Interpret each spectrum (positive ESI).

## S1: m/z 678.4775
	57.070|17 = C4H9+
	71.085|38 = C5H11+
	85.101|23 = C6H13+
	87.044|22 = C4H7O2+
	89.060|100 = C4H9O2+
	121.065|14 = C8H9O+
	130.086|6
	131.070|8 = C6H11O3+
	133.086|68
	147.080|9 = C10H11O+
	149.096|5 = C10H13O+
	163.112|4
	165.091|10 = C10H13O2+
	175.096|5 = C8H15O4+
	177.112|23 = C8H17O4+
	191.106|3
	209.117|4
	221.138|4
	247.205|21 = C17H27O+
	273.221|3
	291.231|29 = C19H31O2+
	335.257|6 = C21H35O3+
	535.310|3
	661.451|8 = C35H65O11+ (loss of NH3)
Result: Composition C35H68NO11+; not identified further. Likely class: Phenol ethers. Elutes at 7.1 min.

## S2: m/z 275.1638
	55.054|3
	67.054|5 = C5H7+
	69.033|4
	69.070|5 = C5H9+
	79.054|6 = C6H7+
	81.070|5 = C6H9+
	93.070|12 = C7H9+
	95.049|3
	107.085|8 = C8H11+
	109.065|7 = C7H9O+
	125.023|100 = C6H5O3+
	127.039|4 = C6H7O3+
	135.117|18 = C10H15+
	137.060|12 = C8H9O2+
	141.054|11 = C7H9O3+
	153.054|18 = C8H9O3+
	165.054|19 = C9H9O3+
	167.070|3
	179.070|4 = C10H11O3+ (loss of C7H12)
	193.086|5 = C11H13O3+ (loss of C6H10)
	207.101|9 = C12H15O3+ (loss of C5H8)
	221.116|3
	239.143|4 = C17H19O+ (loss of 2 H2O)
	257.153|6 = C17H21O2+ (loss of H2O)
	275.164|71 = C17H23O3+ (precursor)
Result: Composition C17H23O3+; not identified further. Elutes at 7.1 min.

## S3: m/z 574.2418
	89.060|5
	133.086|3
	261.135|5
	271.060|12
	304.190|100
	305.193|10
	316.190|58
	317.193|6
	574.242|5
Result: No annotation. Elutes at 7.1 min.

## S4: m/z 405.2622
	69.070|12 = C5H9+
	81.070|36 = C6H9+
	93.070|13 = C7H9+
	95.049|51 = C6H7O+
	95.085|42 = C7H11+
	107.085|28 = C8H11+
	109.101|32 = C8H13+
	119.085|19 = C9H11+
	121.101|31 = C9H13+
	123.044|100 = C7H7O2+
	125.060|14 = C7H9O2+
	133.101|15
	135.117|24 = C10H15+
	147.117|11 = C11H15+
	155.070|33 = C8H11O3+
	166.053|15
	185.096|16 = C13H13O+
	189.163|11 = C14H21+
	191.179|25 = C14H23+
	199.111|11 = C14H15O+
	203.106|14 = C13H15O2+
	211.111|15 = C15H15O+
	225.127|18
	239.143|11
	249.184|12 = C16H25O2+
	251.200|39 = C16H27O2+
	263.200|13 = C17H27O2+
	295.205|20 = C21H27O+
	313.216|17 = C21H29O2+ (loss of C3H8O3)
	327.231|12 = C22H31O2+ (loss of C2H6O3)
	340.283|14
	341.208|13
	355.226|19 = C23H31O3+ (loss of CH6O2)
	373.236|31 = C23H33O4+ (loss of CH4O)
	387.252|23 = C24H35O4+ (loss of H2O)
	405.262|93 = C24H37O5+ (precursor)
Result: C24H37O5+; most likely C24H36O5 as [M+H]+. No structure assigned. Likely class: Prenol lipids. Elutes at 6.9 min.

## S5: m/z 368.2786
	60.045|29 = C2H6NO+
	67.054|7 = C5H7+
	69.070|4
	81.070|12 = C6H9+
	83.085|3
	88.039|13 = C3H6NO2+
	93.070|5 = C7H9+
	95.085|12 = C7H11+
	106.050|100 = C3H8NO3+
	107.085|3
	109.101|7 = C8H13+
	119.085|3
	121.101|3
	123.117|4
	133.101|5
	135.116|3
	139.039|3
	165.054|20 = C9H9O3+
	287.163|13
	327.155|35
	328.160|5
Result: Composition C21H38NO4+; not identified further. Likely class: Carboxylic acids and derivatives. Elutes at 6.9 min.

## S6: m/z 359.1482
	67.054|3
	81.070|11 = C6H9+
	93.070|6 = C7H9+
	107.085|7 = C8H11+
	121.101|3
	149.132|100 = C11H17+
	150.136|6
	177.127|4
	185.008|3
	272.080|4
	317.208|20
	318.211|6
Result: Composition C20H23O6+; not identified further. Elutes at 6.9 min.

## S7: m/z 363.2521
	67.054|13 = C5H7+
	69.070|49 = C5H9+
	81.070|100 = C6H9+
	93.070|18 = C7H9+
	95.049|13 = C6H7O+
	95.085|65 = C7H11+
	97.101|11 = C7H13+
	107.085|24 = C8H11+
	109.101|46 = C8H13+
	111.044|27 = C6H7O2+
	119.085|14 = C9H11+
	121.101|24 = C9H13+
	123.044|31 = C7H7O2+
	123.117|26 = C9H15+
	125.059|16 = C7H9O2+
	133.101|12
	135.117|37 = C10H15+
	137.132|21 = C10H17+
	139.039|21 = C7H7O3+
	147.117|11 = C11H15+
	149.132|13 = C11H17+
	153.054|24 = C8H9O3+
	161.096|13 = C11H13O+
	167.106|12 = C10H15O2+
	171.065|14 = C8H11O4+
	179.106|16 = C11H15O2+
	189.091|11 = C12H13O2+
	189.163|11 = C14H21+
	191.179|25 = C14H23+
	231.138|12 = C15H19O2+
	295.206|18 = C21H27O+ (loss of CH8O3)
	303.231|11 = C20H31O2+ (loss of C2H4O2)
	313.216|35 = C21H29O2+ (loss of CH6O2)
	331.226|12 = C21H31O3+ (loss of CH4O)
	345.241|22 = C22H33O3+ (loss of H2O)
	363.252|42 = C22H35O4+ (precursor)
Result: Composition C22H35O4+; not identified further. Likely class: Prenol lipids. Elutes at 7.0 min.

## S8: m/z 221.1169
	67.054|2 = C5H7+
	81.033|2 = C5H5O+
	81.070|10 = C6H9+
	83.049|1
	91.054|1
	93.070|1 = C7H9+
	95.049|8 = C6H7O+
	105.070|1 = C8H9+
	109.065|1 = C7H9O+
	123.044|9 = C7H7O2+ (loss of C6H10O)
	129.070|1
	133.064|1 = C9H9O+ (loss of C4H8O2)
	133.101|1
	139.039|3 = C7H7O3+ (loss of C6H10)
	141.054|14 = C7H9O3+ (loss of C6H8)
	143.085|3 = C11H11+ (loss of C2H6O3)
	151.075|3 = C9H11O2+ (loss of C4H6O)
	155.070|1 = C8H11O3+ (loss of C5H6)
	157.101|5 = C12H13+ (loss of CH2O2 + H2O)
	159.065|2
	159.080|1 = C11H11O+ (loss of C2H6O2)
	161.096|3 = C11H13O+ (loss of C2H4O2)
	167.070|1
	175.111|9 = C12H15O+ (loss of CH2O2)
	179.070|1 = C10H11O3+ (loss of C3H6)
	180.078|4 = C10H12O3+•
	185.096|12 = C13H13O+ (loss of 2 H2O)
	186.099|1
	193.085|1 = C11H13O3+ (loss of C2H4)
	203.106|21 = C13H15O2+ (loss of H2O)
	204.110|2
	221.116|100 = C13H17O3+ (precursor)
Result: Composition C13H17O3+; not identified further. Elutes at 7.0 min.

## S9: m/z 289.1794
	55.054|5 = C4H7+
	67.054|11 = C5H7+
	69.070|7 = C5H9+
	79.054|16 = C6H7+
	81.070|13 = C6H9+
	83.049|27 = C5H7O+
	91.054|5 = C7H7+
	93.070|28 = C7H9+
	95.085|5 = C7H11+
	107.085|18 = C8H11+
	109.101|5 = C8H13+
	119.049|7 = C8H7O+
	123.080|14 = C8H11O+
	125.060|5 = C7H9O2+
	133.101|4
	135.117|36 = C10H15+
	139.039|90 = C7H7O3+
	140.042|6
	141.054|8 = C7H9O3+
	149.132|7 = C11H17+
	151.075|18 = C9H11O2+
	155.070|27 = C8H11O3+
	159.116|5 = C12H15+
	165.054|6 = C9H9O3+
	166.058|6
	167.070|27 = C9H11O3+
	179.070|41 = C10H11O3+
	180.077|8
	181.086|5 = C10H13O3+
	193.085|9 = C11H13O3+ (loss of C7H12)
	195.101|8 = C11H15O3+ (loss of C7H10)
	207.101|9 = C12H15O3+ (loss of C6H10)
	221.117|21 = C13H17O3+ (loss of C5H8)
	233.115|4
	235.132|7 = C14H19O3+ (loss of C4H6)
	289.179|100 = C18H25O3+ (precursor)
Result: Composition C18H25O3+; not identified further. Elutes at 7.0 min.

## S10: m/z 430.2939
	69.070|6 = C5H9+
	85.065|5
	95.085|6 = C7H11+
	97.065|5 = C6H9O+
	107.085|6 = C8H11+
	109.101|6 = C8H13+
	119.085|6 = C9H11+
	121.101|6 = C9H13+
	145.101|6 = C11H13+
	147.117|6 = C11H15+
	157.101|6
	159.117|5 = C12H15+
	161.132|17 = C12H17+
	163.148|7 = C12H19+
	170.117|30 = C9H16NO2+
	171.117|5 = C13H15+
	182.117|27 = C10H16NO2+
	196.096|6 = C10H14NO3+
	196.133|6 = C11H18NO2+
	213.163|6 = C16H21+
	214.107|100 = C10H16NO4+
	215.110|7
	225.163|6 = C17H21+
	243.174|5 = C17H23O+
	253.195|17
	269.189|7
	271.205|55
	285.184|6 = C19H25O2+
	316.226|7 = C20H30NO2+
	340.226|11 = C22H30NO2+ (loss of C4H10O2)
	358.237|10 = C22H32NO3+ (loss of C4H8O)
	388.284|5 = C24H38NO3+ (loss of C2H2O)
	394.273|16 = C26H36NO2+ (loss of 2 H2O)
	412.284|69 = C26H38NO3+ (loss of H2O)
	413.298|21
	430.296|12 = C26H40NO4+ (precursor)
Result: [M+H]+ of C26H39NO4; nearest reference CCC(C)c1c(O)c(C(=O)C2C3C(C)CC(C)CC3C=CC2C2(C)OC2C)c(O)n1C, or a close isomer. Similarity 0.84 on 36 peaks. Elutes at 7.0 min.

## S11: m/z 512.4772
	113.096|4 = C7H13O+
	170.154|100 = C10H20NO+
	171.157|5
	326.304|6 = C20H40NO2+
	512.477|81 = C30H62N3O3+ (precursor)
Result: Tentative composition C30H62N3O3+. Elutes at 7.1 min.

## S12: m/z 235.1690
	57.070|12 = C4H9+
	67.054|1
	79.054|1
	81.070|2 = C6H9+
	85.028|7 = C4H5O2+
	93.070|1 = C7H9+
	95.085|2 = C7H11+
	105.070|1 = C8H9+
	107.085|1 = C8H11+
	119.085|1 = C9H11+
	121.101|1 = C9H13+
	123.044|1 = C7H7O2+
	133.065|1
	133.101|1
	135.117|1 = C10H15+
	147.116|1 = C11H15+ (loss of C4H8O2)
	161.096|3 = C11H13O+ (loss of C4H10O)
	174.067|1
	175.075|5
	175.111|1 = C12H15O+ (loss of C3H8O)
	179.071|1
	179.106|18 = C11H15O2+ (loss of C4H8)
	180.110|1
	185.059|2
	189.091|6
	189.127|1
	191.070|7
	192.073|1
	195.065|1
	207.065|1
	217.050|1
	217.085|13
	217.121|1
	217.158|1
	218.089|1
	235.169|100 = C15H23O2+ (precursor)
Result: C15H23O2+; most likely C15H22O2 as [M+H]+. No structure assigned. Elutes at 7.0 min.
Ranked candidates for C15H22O2 [M+H]+: 3,5-Ditert-butyl-4-hydroxybenzaldehyde, CC(C)(C)c1cc(C=O)cc(C(C)(C)C)c1O, p=0.38; 3,5-Di-tert-butylsalicylaldehyde, CC(C)(C)c1cc(C=O)c(O)c(C(C)(C)C)c1, p=0.19; 3,5-Di-tert-butylbenzoic acid, CC(C)(C)c1cc(C(=O)O)cc(C(C)(C)C)c1, p=0.04; not listed, p=0.39

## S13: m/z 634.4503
	57.070|17 = C4H9+
	71.085|40 = C5H11+
	85.101|25 = C6H13+
	87.044|18 = C4H7O2+
	89.060|100 = C4H9O2+
	121.065|18 = C8H9O+
	130.086|5
	131.070|7 = C6H11O3+
	133.086|65
	135.080|4 = C9H11O+
	147.080|10 = C10H11O+
	149.096|4 = C10H13O+
	163.111|4
	165.091|12 = C10H13O2+
	177.112|18 = C8H17O4+
	191.106|3
	209.117|5 = C12H17O3+
	221.137|3
	247.205|21 = C17H27O+
	291.231|27 = C19H31O2+
	335.258|6 = C21H35O3+
	491.285|3
	617.424|10 = C33H61O10+ (loss of NH3)
	634.452|5 = C33H64NO10+ (precursor)
Result: Composition C33H64NO10+; not identified further. Elutes at 7.1 min.

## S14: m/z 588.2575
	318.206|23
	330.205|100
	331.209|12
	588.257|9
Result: Unknown. Elutes at 7.1 min.

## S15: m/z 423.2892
	57.070|8 = C4H9+
	69.070|7 = C5H9+
	81.070|14 = C6H9+
	83.085|8 = C6H11+
	93.070|9 = C7H9+
	95.085|15 = C7H11+
	97.065|4 = C6H9O+
	107.085|22 = C8H11+
	109.101|6 = C8H13+
	111.080|4
	121.101|18 = C9H13+
	123.117|8 = C9H15+
	125.096|5 = C8H13O+
	135.117|9 = C10H15+
	137.132|100 = C10H17+
	138.136|7
	140.034|6
	163.148|11 = C12H19+
	173.096|22 = C12H13O+
	179.143|10 = C12H19O+
	181.158|27 = C12H21O+
	187.111|4
	213.127|4
	225.127|4
	241.122|9 = C16H17O2+
	243.137|22 = C16H19O2+
	423.289|12 = C28H39O3+ (precursor)
Result: Tentative composition C28H39O3+. Elutes at 6.9 min.

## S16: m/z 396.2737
	67.054|7 = C5H7+
	69.070|5 = C5H9+
	74.024|11 = C2H4NO2+
	81.070|12 = C6H9+
	88.039|39 = C3H6NO2+
	93.070|3
	95.085|11 = C7H11+
	107.085|3
	109.101|7 = C8H13+
	116.034|18 = C4H6NO3+
	121.101|3
	123.117|3
	134.045|100 = C4H8NO4+
	147.117|3
	245.226|4
	263.236|4 = C18H31O+
	355.187|16
Result: C22H38NO5+; most likely C22H37NO5 as [M+H]+. No structure assigned. Likely class: Carboxylic acids and derivatives. Elutes at 6.9 min.

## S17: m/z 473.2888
	57.070|10 = C4H9+
	69.070|34 = C5H9+
	71.086|11 = C5H11+
	81.070|13 = C6H9+
	83.085|22 = C6H11+
	93.070|15 = C7H9+
	95.049|11 = C6H7O+
	95.085|15 = C7H11+
	97.101|9 = C7H13+
	105.070|14 = C8H9+
	107.085|21 = C8H11+
	109.065|7 = C7H9O+
	109.101|13 = C8H13+
	111.044|13 = C6H7O2+
	119.085|15 = C9H11+
	121.101|17 = C9H13+
	123.117|17 = C9H15+
	133.101|15
	135.117|11 = C10H15+
	137.060|11 = C8H9O2+
	139.039|9 = C7H7O3+
	145.101|11 = C11H13+
	147.080|9 = C10H11O+
	147.117|33 = C11H15+
	149.132|13 = C11H17+
	151.075|8 = C9H11O2+
	159.117|12 = C12H15+
	161.132|13 = C12H17+
	173.132|9 = C13H17+
	195.065|8 = C10H11O4+
	217.195|11 = C16H25+
	251.091|100 = C13H15O5+
	252.094|8
	437.267|14 = C28H37O4+ (loss of 2 H2O)
	455.274|20
	473.286|62 = C28H41O6+ (precursor)
Result: Composition C28H41O6+; not identified further. Elutes at 6.9 min.
Ranked candidates for C28H40O6 [M+H]+: Macrocarpal E, CC(C)CC(c1c(O)c(C=O)c(O)c(C=O)c1O)C1CCC(C)C2=CC(C(C)(C)O)CCC21C, p=0.19; CC(C)CC(=O)c1c(O)c(C=O)c(O)c(CC2(C)CC3C(C2)C(C)(O)CCC2C3C2(C)C)c1O, p=0.10; CC(C)CC(=O)c1c(O)c(C=O)c(O)c(CC2(C)CCC3C2=CC(C(C)(C)O)CCC3C)c1O, p=0.06; C=C1CCC(Cc2c(O)c(C=O)c(O)c(C(=O)CC(C)C)c2O)C2(C)CCC(C(C)(C)O)CC12, p=0.06; CC(C)CC(=O)c1c(O)c(C=O)c(O)c(CC2(C)CCC3C2C2C(CCC3(C)O)C2(C)C)c1O, p=0.04; not listed, p=0.55

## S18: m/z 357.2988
	55.054|27 = C4H7+
	57.070|39 = C4H9+
	62.060|99
	67.054|52 = C5H7+
	69.070|64 = C5H9+
	71.085|28 = C5H11+
	79.054|17 = C6H7+
	81.070|79 = C6H9+
	83.085|68 = C6H11+
	85.101|18 = C6H13+
	93.070|33 = C7H9+
	95.085|100 = C7H11+
	97.065|20 = C6H9O+
	97.101|51 = C7H13+
	100.039|20
	102.055|41
	107.085|38 = C8H11+
	109.101|54 = C8H13+
	111.080|14 = C7H11O+
	111.117|19 = C8H15+
	121.101|93 = C9H13+
	123.116|27 = C9H15+
	135.117|84 = C10H15+
	149.132|39 = C11H17+
	158.117|32
	163.148|22 = C12H19+
	165.163|14 = C12H21+
	172.060|71
	214.107|29
	218.138|15
	228.122|37
	247.242|78 = C18H31+
	265.252|92 = C18H33O+ (loss of C3H8O3)
	317.208|19
	339.289|68 = C21H39O3+ (loss of H2O)
	340.226|20
Result: C21H41O4+; most likely C21H40O4 as [M+H]+. No structure assigned. Likely class: Glycerolipids. Elutes at 7.0 min.

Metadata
Source: Alternaria
Mass spectrometer: Q Exactive
Time: 3 weeks
Method: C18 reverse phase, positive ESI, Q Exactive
Material: fungal culture extract
Extract: ethyl acetate
Project: Chemical and Genetic Fungal Diversity
